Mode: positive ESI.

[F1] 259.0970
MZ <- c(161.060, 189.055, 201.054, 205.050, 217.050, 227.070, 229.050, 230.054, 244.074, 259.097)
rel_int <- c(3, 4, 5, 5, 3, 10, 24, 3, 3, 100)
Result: The ion is C15H15O4+. Likely class: Coumarins and derivatives. RT = 10.6 min.
Peak assignments: 161.060 = C10H9O2+; 189.055 = C11H9O3+; 201.054 = C12H9O3+; 205.050 = C11H9O4+; 217.050 = C12H9O4+; 227.070 = C14H11O3+; 229.050 = C13H9O4+; 244.074 = C14H12O4+•; 259.097 = precursor

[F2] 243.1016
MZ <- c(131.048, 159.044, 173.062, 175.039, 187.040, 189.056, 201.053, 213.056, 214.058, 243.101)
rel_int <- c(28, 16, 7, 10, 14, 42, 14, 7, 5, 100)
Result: The ion is C15H15O3+. Likely class: Coumarins and derivatives. RT = 10.2 min.
Peak assignments: 131.048 = C9H7O+; 159.044 = C10H7O2+; 175.039 = C10H7O3+; 187.040 = C11H7O3+; 189.056 = C11H9O3+; 213.056 = C13H9O3+; 243.101 = precursor

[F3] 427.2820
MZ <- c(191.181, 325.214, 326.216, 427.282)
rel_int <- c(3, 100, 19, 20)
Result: C25H40NaO4+; most likely C25H40O4 as [M+Na]+. No structure assigned. RT = 10.5 min.
Peak assignments: 325.214 = C20H30NaO2+; 427.282 = precursor
Candidates for C25H40O4 [M+Na]+, with the chance of each: CCC(C)C(=O)OC1CC(C)CC2C(C)=CC(C)C(CCC3CCCC(=O)O3)C12 6%; CCC(C)C(=O)OC12CC3CC(C4(O)CCCC4)(C1)CC(C1(O)CCCC1)(C3)C2 4%; other 90%

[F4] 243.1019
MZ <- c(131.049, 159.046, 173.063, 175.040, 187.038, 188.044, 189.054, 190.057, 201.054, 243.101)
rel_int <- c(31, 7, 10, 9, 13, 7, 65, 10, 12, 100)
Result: The ion is C15H15O3+. Likely class: Coumarins and derivatives. RT = 10.2 min.
Peak assignments: 131.049 = C9H7O+; 187.038 = C11H7O3+; 189.054 = C11H9O3+; 201.054 = C12H9O3+; 243.101 = precursor

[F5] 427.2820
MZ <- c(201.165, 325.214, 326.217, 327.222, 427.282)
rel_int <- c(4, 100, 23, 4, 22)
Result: C25H40NaO4+; most likely C25H40O4 as [M+Na]+. No structure assigned. RT = 10.4 min.
Peak assignments: 325.214 = C20H30NaO2+; 427.282 = precursor
Candidates for C25H40O4 [M+Na]+, with the chance of each: CCC(C)C(=O)OC1CC(C)CC2C(C)=CC(C)C(CCC3CCCC(=O)O3)C12 6%; CCC(C)C(=O)OC12CC3CC(C4(O)CCCC4)(C1)CC(C1(O)CCCC1)(C3)C2 4%; other 90%

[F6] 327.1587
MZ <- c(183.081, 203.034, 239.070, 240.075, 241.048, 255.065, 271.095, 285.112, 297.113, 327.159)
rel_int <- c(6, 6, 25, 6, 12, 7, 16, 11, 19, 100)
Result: C20H23O4+; most likely C20H22O4 as [M+H]+. No structure assigned. RT = 10.1 min.
Peak assignments: 183.081 = C13H11O+; 203.034 = C11H7O4+; 239.070 = C15H11O3+; 241.048 = C14H9O4+; 255.065 = C15H11O4+; 285.112 = C17H17O4+; 297.113 = C18H17O4+; 327.159 = precursor
Candidates for C20H22O4 [M+H]+, with the chance of each: Dentatin, C=CC(C)(C)c1c2c(c(OC)c3ccc(=O)oc13)C=CC(C)(C)O2 29%; C=CC(C)(C)c1c(OC)c2c(c3ccc(=O)oc13)OC(C)(C)C=C2 17%; other 54%

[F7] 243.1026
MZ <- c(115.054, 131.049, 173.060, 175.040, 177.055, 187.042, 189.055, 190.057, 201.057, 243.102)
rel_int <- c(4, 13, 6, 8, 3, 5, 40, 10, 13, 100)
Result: The ion is C15H15O3+. Likely class: Coumarins and derivatives. RT = 10.8 min.
Peak assignments: 115.054 = C9H7+; 131.049 = C9H7O+; 173.060 = C11H9O2+; 175.040 = C10H7O3+; 177.055 = C10H9O3+; 189.055 = C11H9O3+; 243.102 = precursor

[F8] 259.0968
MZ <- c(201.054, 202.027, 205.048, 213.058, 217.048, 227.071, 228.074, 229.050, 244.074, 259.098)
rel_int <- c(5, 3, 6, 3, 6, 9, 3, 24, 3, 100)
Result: The ion is C15H15O4+. Likely class: Coumarins and derivatives. RT = 10.0 min.
Peak assignments: 201.054 = C12H9O3+; 202.027 = C11H6O4+•; 227.071 = C14H11O3+; 229.050 = C13H9O4+; 244.074 = C14H12O4+•; 259.098 = precursor

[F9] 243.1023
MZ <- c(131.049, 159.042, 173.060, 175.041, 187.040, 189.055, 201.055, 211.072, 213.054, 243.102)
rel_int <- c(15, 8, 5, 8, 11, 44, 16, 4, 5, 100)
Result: The ion is C15H15O3+. Likely class: Coumarins and derivatives. RT = 10.8 min.
Peak assignments: 131.049 = C9H7O+; 173.060 = C11H9O2+; 187.040 = C11H7O3+; 189.055 = C11H9O3+; 201.055 = C12H9O3+; 213.054 = C13H9O3+; 243.102 = precursor

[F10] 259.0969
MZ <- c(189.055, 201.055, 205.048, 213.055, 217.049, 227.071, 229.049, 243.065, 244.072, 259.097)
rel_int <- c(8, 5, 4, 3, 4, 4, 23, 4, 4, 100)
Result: The ion is C15H15O4+. Likely class: Coumarins and derivatives. RT = 10.6 min.
Peak assignments: 189.055 = C11H9O3+; 201.055 = C12H9O3+; 213.055 = C13H9O3+; 217.049 = C12H9O4+; 227.071 = C14H11O3+; 229.049 = C13H9O4+; 243.065 = C14H11O4+; 244.072 = C14H12O4+•; 259.097 = precursor

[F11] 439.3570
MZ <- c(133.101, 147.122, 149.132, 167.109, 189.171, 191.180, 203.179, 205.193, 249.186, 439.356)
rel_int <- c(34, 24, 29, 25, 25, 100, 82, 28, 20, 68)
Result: The ion is C30H47O2+. Likely class: Prenol lipids. RT = 10.4 min.
Peak assignments: 133.101 = C10H13+; 149.132 = C11H17+; 191.180 = C14H23+; 203.179 = C15H23+; 249.186 = C16H25O2+; 439.356 = precursor
Candidates for C30H48O3 [M+H-H2O]+, with the chance of each: Maprounic acid b805169k075, CC1CCC2(C)CCC3(C)C(=CCC4C5(C)CCC(O)C(C)(C)C5CCC43C)C2C1C(=O)O 18%; Ursolic acid (Malol), CC1CC(C(=O)O)C2CCC3(C)C(=CCC4C5(C)CCC(O)C(C)(C)C5CCC43C)C2C1C 8%; Dulcioic acid, CC1C(C(=O)O)CCC2(C)CCC3(C)C(=CCC4C5(C)CCC(O)C(C)(C)C5CCC43C)C12 5%; other 69%

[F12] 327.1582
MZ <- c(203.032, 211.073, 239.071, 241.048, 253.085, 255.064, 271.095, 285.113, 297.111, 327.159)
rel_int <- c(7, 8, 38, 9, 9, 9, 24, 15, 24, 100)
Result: C20H23O4+; most likely C20H22O4 as [M+H]+. No structure assigned. RT = 10.0 min.
Peak assignments: 239.071 = C15H11O3+; 241.048 = C14H9O4+; 253.085 = C16H13O3+; 255.064 = C15H11O4+; 271.095 = C16H15O4+; 285.113 = C17H17O4+; 297.111 = C18H17O4+; 327.159 = precursor
Candidates for C20H22O4 [M+H]+, with the chance of each: Dentatin, C=CC(C)(C)c1c2c(c(OC)c3ccc(=O)oc13)C=CC(C)(C)O2 29%; C=CC(C)(C)c1c(OC)c2c(c3ccc(=O)oc13)OC(C)(C)C=C2 17%; other 54%

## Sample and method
Species: Citrus sinensis
Instrument: maXis 4G
Preparation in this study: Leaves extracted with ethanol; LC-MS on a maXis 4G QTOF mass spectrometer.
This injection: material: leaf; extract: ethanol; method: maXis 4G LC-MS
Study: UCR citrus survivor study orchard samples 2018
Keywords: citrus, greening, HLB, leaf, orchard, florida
